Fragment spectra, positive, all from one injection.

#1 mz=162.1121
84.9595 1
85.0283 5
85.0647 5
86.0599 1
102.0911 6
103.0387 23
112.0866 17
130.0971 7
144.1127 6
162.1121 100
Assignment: Ion formula C7H16NO3+; adduct and structure open. Class: Organonitrogen compounds. Eluted at 20 s.
Assigned peaks: 85.0283 = C4H5O2+ (loss of C3H11NO); 85.0647 = C5H9O+ (loss of C2H7NO2); 86.0599 = C4H8NO+ (loss of C3H8O2); 102.0911 = C5H12NO+ (loss of C2H4O2); 103.0387 = C4H7O3+ (loss of C3H9N); 162.1121 = C7H16NO3+ precursor

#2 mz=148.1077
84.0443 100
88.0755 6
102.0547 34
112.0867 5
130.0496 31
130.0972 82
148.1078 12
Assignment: Ion formula C5H14N3O2+; adduct and structure open. Eluted at 23 s.
Assigned peaks: 84.0443 = C4H6NO+ (loss of CH8N2O); 88.0755 = C4H10NO+ (loss of CH4N2O); 102.0547 = C4H8NO2+ (loss of CH6N2); 112.0867 = C5H10N3+ (loss of 2 H2O); 130.0972 = C5H12N3O+ (loss of H2O); 148.1078 = C5H14N3O2+ precursor

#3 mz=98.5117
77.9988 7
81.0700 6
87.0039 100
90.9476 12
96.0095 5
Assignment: No annotation. Eluted at 208 s.

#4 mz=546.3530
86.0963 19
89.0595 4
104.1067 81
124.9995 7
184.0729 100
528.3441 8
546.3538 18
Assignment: Fragments are those of a lysophosphatidylcholine. Mass fits LPC 20:3, C28H52NO7P, as [M+H]+. Eluted at 302 s.
Assigned peaks: 86.0963 = C5H12N+; 104.1067 = C5H14NO+; 124.9995 = C2H6O4P+; 184.0729 = C5H15NO4P+; 528.3441 = C28H51NO6P+ (loss of H2O); 546.3538 = C28H53NO7P+ precursor

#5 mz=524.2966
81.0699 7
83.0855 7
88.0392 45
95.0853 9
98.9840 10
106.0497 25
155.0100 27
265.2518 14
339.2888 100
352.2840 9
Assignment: Tentative: LPS 18:1 (C24H46NO9P, [M+H]+). Class: lysophosphatidylserine. Eluted at 306 s.
Assigned peaks: 81.0699 = C6H9+; 88.0392 = C3H6NO2+; 98.9840 = H4O4P+; 106.0497 = C3H8NO3+; 155.0100 = C3H8O5P+; 265.2518 = C18H33O+; 339.2888 = C21H39O3+; 352.2840 = C21H38NO3+

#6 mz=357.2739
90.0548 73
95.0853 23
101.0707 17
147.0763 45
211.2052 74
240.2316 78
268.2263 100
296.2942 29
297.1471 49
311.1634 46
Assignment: Ion C19H37N2O4+, likely [M+H]+ of C19H36N2O4; structure open. Class: Carboxylic acids and derivatives. Eluted at 307 s.
Assigned peaks: 90.0548 = C3H8NO2+; 95.0853 = C7H11+; 101.0707 = C4H9N2O+; 147.0763 = C5H11N2O3+; 211.2052 = C14H27O+; 240.2316 = C15H30NO+; 268.2263 = C16H30NO2+ (loss of C3H7NO2)
Chance of each structure for C19H36N2O4 [M+H]+: CCCCCCCCCCCCCC(=O)NCC(=O)NC(C)C(=O)O (in silico): 13%; CCCCCCCCCCCCCC(=O)NC(C)C(=O)NCC(=O)O (in silico): 9%; not listed: 78%

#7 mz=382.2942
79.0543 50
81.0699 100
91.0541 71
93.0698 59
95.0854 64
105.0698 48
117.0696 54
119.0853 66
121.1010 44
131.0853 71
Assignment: Ion C22H40NO4+, likely [M+NH4]+ of C22H36O4; structure open. Eluted at 312 s.
Assigned peaks: 79.0543 = C6H7+; 81.0699 = C6H9+; 91.0541 = C7H7+; 93.0698 = C7H9+; 95.0854 = C7H11+; 105.0698 = C8H9+; 117.0696 = C9H9+; 119.0853 = C9H11+; 121.1010 = C9H13+; 131.0853 = C10H11+
Chance of each structure for C22H36O4 [M+NH4]+: Ciprostene (calcium salt), CCCCCC(O)C=CC1C(O)CC2(C)CC(=CCCCC(=O)O)CC12: 17%; Clinprost, CCCCCC(O)C=CC1C(O)CC2C=C(CCCCC(=O)OC)CC21: 7%; not listed: 76%

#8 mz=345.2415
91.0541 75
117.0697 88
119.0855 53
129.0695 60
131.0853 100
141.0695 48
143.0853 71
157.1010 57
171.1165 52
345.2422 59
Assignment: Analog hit: FA 20:5;O | [M+H-H2O]+ | delta +44.0262 | +C2H4O. That gives C22H33O3+. Treat the relationship as a lead only. Eluted at 328 s.
Assigned peaks: 91.0541 = C7H7+; 117.0697 = C9H9+; 119.0855 = C9H11+; 129.0695 = C10H9+; 131.0853 = C10H11+; 143.0853 = C11H11+; 157.1010 = C12H13+; 171.1165 = C13H15+; 345.2422 = C22H33O3+ precursor

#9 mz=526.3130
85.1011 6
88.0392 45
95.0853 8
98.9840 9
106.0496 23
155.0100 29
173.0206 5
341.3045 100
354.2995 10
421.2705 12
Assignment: C24H48NO9P, [M+H]+: LPS 18:0 or an isomer (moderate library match). (lysophosphatidylserine). Eluted at 330 s.
Assigned peaks: 95.0853 = C7H11+; 98.9840 = H4O4P+; 106.0496 = C3H8NO3+; 155.0100 = C3H8O5P+; 173.0206 = C3H10O6P+; 341.3045 = C21H41O3+; 354.2995 = C21H40NO3+; 421.2705 = C21H42O6P+

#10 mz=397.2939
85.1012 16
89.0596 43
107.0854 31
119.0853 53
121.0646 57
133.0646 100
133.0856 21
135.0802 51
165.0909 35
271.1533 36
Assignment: Ion C23H41O5+, likely [M+H]+ of C23H40O5; structure open. Class: Phenol ethers. Eluted at 339 s.
Assigned peaks: 85.1012 = C6H13+; 107.0854 = C8H11+; 119.0853 = C9H11+; 121.0646 = C8H9O+; 133.0646 = C9H9O+; 135.0802 = C9H11O+; 165.0909 = C10H13O2+; 271.1533 = C14H23O5+
Chance of each structure for C23H40O5 [M+H]+: nonoxynol 4, CCCCCCCCCc1ccc(OCCOCCOCCOCCO)cc1: 43%; 2-[2-[2-[2-(2-nonylphenoxy)ethoxy]ethoxy]ethoxy]ethanol, CCCCCCCCCc1ccccc1OCCOCCOCCOCCO: 6%; CCCCCCC(C)(C)c1ccc(OCCOCCOCCOCCO)cc1: 3%; not listed: 48%

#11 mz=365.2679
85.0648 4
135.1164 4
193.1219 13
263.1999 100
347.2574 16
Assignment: Ion formula C22H37O4+; adduct and structure open. Eluted at 370 s.
Assigned peaks: 85.0648 = C5H9O+; 135.1164 = C10H15+; 193.1219 = C12H17O2+; 263.1999 = C17H27O2+; 347.2574 = C22H35O3+ (loss of H2O)

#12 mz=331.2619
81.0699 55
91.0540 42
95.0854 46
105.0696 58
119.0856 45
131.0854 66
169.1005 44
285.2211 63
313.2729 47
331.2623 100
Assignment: Ion formula C22H35O2+; adduct and structure open. Eluted at 374 s.
Assigned peaks: 81.0699 = C6H9+; 91.0540 = C7H7+; 95.0854 = C7H11+; 105.0696 = C8H9+; 119.0856 = C9H11+; 131.0854 = C10H11+; 169.1005 = C13H13+; 285.2211 = C20H29O+ (loss of C2H6O); 331.2623 = C22H35O2+ precursor

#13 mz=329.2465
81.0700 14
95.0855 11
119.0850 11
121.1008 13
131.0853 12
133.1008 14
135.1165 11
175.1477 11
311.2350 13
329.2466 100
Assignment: Ion formula C22H33O2+; adduct and structure open. Class: Fatty Acyls. Eluted at 377 s.
Assigned peaks: 81.0700 = C6H9+; 95.0855 = C7H11+; 119.0850 = C9H11+; 121.1008 = C9H13+; 131.0853 = C10H11+; 133.1008 = C10H13+; 135.1165 = C10H15+; 175.1477 = C13H19+; 329.2466 = C22H33O2+ precursor

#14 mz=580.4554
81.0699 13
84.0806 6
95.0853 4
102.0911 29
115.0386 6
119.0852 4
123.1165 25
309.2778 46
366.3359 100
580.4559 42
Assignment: Ion formula probably C34H62NO6+. Eluted at 386 s.
Assigned peaks: 81.0699 = C6H9+; 84.0806 = C5H10N+; 95.0853 = C7H11+; 102.0911 = C5H12NO+; 115.0386 = C5H7O3+; 119.0852 = C9H11+; 123.1165 = C9H15+; 309.2778 = C20H37O2+; 366.3359 = C23H44NO2+; 580.4559 = C34H62NO6+ precursor

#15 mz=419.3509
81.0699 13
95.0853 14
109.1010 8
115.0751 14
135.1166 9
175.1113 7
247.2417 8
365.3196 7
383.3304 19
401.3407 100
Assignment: Ion C27H47O3+, likely [M+H]+ of C27H46O3; structure open. Class: Steroids and steroid derivatives. Eluted at 396 s.
Assigned peaks: 81.0699 = C6H9+; 95.0853 = C7H11+; 109.1010 = C8H13+; 115.0751 = C6H11O2+; 135.1166 = C10H15+; 175.1113 = C12H15O+; 247.2417 = C18H31+; 365.3196 = C27H41+ (loss of 3 H2O); 383.3304 = C27H43O+ (loss of 2 H2O); 401.3407 = C27H45O2+ (loss of H2O)

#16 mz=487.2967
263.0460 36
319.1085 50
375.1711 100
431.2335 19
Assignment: Ion formula C29H44O4P+; adduct and structure open. Class: Organic phosphoric acids and derivatives. Eluted at 397 s.
Assigned peaks: 263.0460 = C13H12O4P+; 319.1085 = C17H20O4P+; 375.1711 = C21H28O4P+; 431.2335 = C25H36O4P+ (loss of C4H8)

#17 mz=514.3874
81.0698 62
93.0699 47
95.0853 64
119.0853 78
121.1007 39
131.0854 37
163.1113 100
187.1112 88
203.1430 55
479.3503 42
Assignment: Ion formula C32H52NO4+; adduct and structure open. Eluted at 400 s.
Assigned peaks: 81.0698 = C6H9+; 93.0699 = C7H9+; 95.0853 = C7H11+; 119.0853 = C9H11+; 121.1007 = C9H13+; 131.0854 = C10H11+; 163.1113 = C11H15O+; 187.1112 = C13H15O+; 203.1430 = C14H19O+; 479.3503 = C32H47O3+ (loss of H2O + NH3)

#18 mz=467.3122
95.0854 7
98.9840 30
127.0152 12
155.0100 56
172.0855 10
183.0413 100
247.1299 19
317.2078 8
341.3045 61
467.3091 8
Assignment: Ion C23H48O7P+, likely [M+H]+ of C23H47O7P; structure open. Class: Glycerophospholipids. Eluted at 404 s.
Assigned peaks: 95.0854 = C7H11+; 98.9840 = H4O4P+; 127.0152 = C2H8O4P+; 155.0100 = C3H8O5P+; 183.0413 = C5H12O5P+; 341.3045 = C21H41O3+; 467.3091 = C23H48O7P+ precursor
Chance of each structure for C23H47O7P [M+H]+: CCCCCCCCCCCCCCCCCC(=O)OCC(O)COP(=O)(O)OCC (in silico): 20%; not listed: 80%

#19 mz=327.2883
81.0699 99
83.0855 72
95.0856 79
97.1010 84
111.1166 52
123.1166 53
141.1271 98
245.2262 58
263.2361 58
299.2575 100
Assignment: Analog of FA 18:2 ethyl ester; mass difference +18.0106, +H2O. Ion formula C20H39O3+. Suggests water added: a hydrated form, or a less dehydrated ion of the same compound. The formula is firmer than the structure. Eluted at 410 s.
Assigned peaks: 81.0699 = C6H9+; 83.0855 = C6H11+; 95.0856 = C7H11+; 97.1010 = C7H13+; 111.1166 = C8H15+; 123.1166 = C9H15+; 141.1271 = C9H17O+; 245.2262 = C18H29+ (loss of C2H10O3); 263.2361 = C18H31O+ (loss of C2H8O2)

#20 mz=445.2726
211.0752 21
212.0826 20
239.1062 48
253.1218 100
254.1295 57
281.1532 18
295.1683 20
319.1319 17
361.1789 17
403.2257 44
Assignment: Ion formula probably C30H37O3+. Eluted at 414 s.
Assigned peaks: 211.0752 = C14H11O2+; 212.0826 = C14H12O2+•; 239.1062 = C16H15O2+; 253.1218 = C17H17O2+; 254.1295 = C17H18O2+•; 281.1532 = C19H21O2+; 295.1683 = C20H23O2+; 319.1319 = C21H19O3+; 361.1789 = C24H25O3+ (loss of C6H12); 403.2257 = C27H31O3+ (loss of C3H6)

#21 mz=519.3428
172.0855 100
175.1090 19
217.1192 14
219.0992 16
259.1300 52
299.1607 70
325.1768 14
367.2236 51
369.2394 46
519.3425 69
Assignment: Ion formula C32H48NaO4+; adduct and structure open. Another ion of the same compound would help confirm this. Eluted at 423 s.
Assigned peaks: 172.0855 = C10H13NaO+•; 175.1090 = C10H16NaO+; 217.1192 = C12H18NaO2+; 219.0992 = C11H16NaO3+; 259.1300 = C14H20NaO3+; 299.1607 = C17H24NaO3+; 325.1768 = C19H26NaO3+; 367.2236 = C22H32NaO3+; 369.2394 = C22H34NaO3+; 519.3425 = C32H48NaO4+ precursor

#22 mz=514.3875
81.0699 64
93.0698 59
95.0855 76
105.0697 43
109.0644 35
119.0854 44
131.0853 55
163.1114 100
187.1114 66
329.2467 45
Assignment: Ion formula C32H52NO4+; adduct and structure open. Eluted at 427 s.
Assigned peaks: 81.0699 = C6H9+; 93.0698 = C7H9+; 95.0855 = C7H11+; 105.0697 = C8H9+; 109.0644 = C7H9O+; 119.0854 = C9H11+; 131.0853 = C10H11+; 163.1114 = C11H15O+; 187.1114 = C13H15O+; 329.2467 = C22H33O2+

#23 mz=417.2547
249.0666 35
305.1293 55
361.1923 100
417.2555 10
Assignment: Ion C25H38O3P+, likely [M+H]+ of C25H37O3P; structure open. Class: Benzene and substituted derivatives. Eluted at 440 s.
Assigned peaks: 249.0666 = C13H14O3P+; 305.1293 = C17H22O3P+; 361.1923 = C21H30O3P+ (loss of C4H8); 417.2555 = C25H38O3P+ precursor
Chance of each structure for C25H37O3P [M+H]+: CC(C)(C)c1ccc(OP(C)(=O)Oc2ccc(C(C)(C)C)cc2C(C)(C)C)cc1 (in silico): 8%; Cc1ccc(OP(O)Oc2ccc(C(C)(C)C)cc2C(C)(C)C)c(C(C)(C)C)c1: 5%; Cc1cc(C(C)(C)C)ccc1OP(O)Oc1ccc(C(C)(C)C)cc1C(C)(C)C: 4%; not listed: 83%

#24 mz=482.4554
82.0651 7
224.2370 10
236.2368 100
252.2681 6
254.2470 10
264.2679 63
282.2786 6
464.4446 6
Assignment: Cer 30:1;O2, C30H59NO3, [M+H]+; ceramide by its class-specific fragments. Eluted at 458 s.
Assigned peaks: 82.0651 = C5H8N+; 224.2370 = C15H30N+; 236.2368 = C16H30N+; 252.2681 = C17H34N+; 254.2470 = C16H32NO+; 264.2679 = C18H34N+; 282.2786 = C18H36NO+; 464.4446 = C30H58NO2+ (loss of H2O)

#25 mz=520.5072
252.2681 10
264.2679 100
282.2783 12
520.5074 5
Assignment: Ion formula C34H66NO2+; adduct and structure open. Class: Sphingolipids. Eluted at 512 s.
Assigned peaks: 252.2681 = C17H34N+; 264.2679 = C18H34N+; 282.2783 = C18H36NO+; 520.5074 = C34H66NO2+ precursor

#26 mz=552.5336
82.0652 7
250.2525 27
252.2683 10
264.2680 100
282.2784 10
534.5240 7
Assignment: Fragments are those of a ceramide. Mass fits Cer 18:1;O2/17:0, C35H69NO3, as [M+H]+. Eluted at 528 s.
Assigned peaks: 82.0652 = C5H8N+; 250.2525 = C17H32N+; 252.2683 = C17H34N+; 264.2680 = C18H34N+; 282.2784 = C18H36NO+; 534.5240 = C35H68NO2+ (loss of H2O)

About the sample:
Source: Homo sapiens
Instrument: Q Exactive
Preparation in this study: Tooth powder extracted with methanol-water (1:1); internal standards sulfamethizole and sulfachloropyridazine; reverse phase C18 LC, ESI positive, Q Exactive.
Material: tooth powder
Clinical group: no disease reported
Extract: methanol-water (1:1)
Method: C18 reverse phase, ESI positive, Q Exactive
Study: phase2 1000 teeth
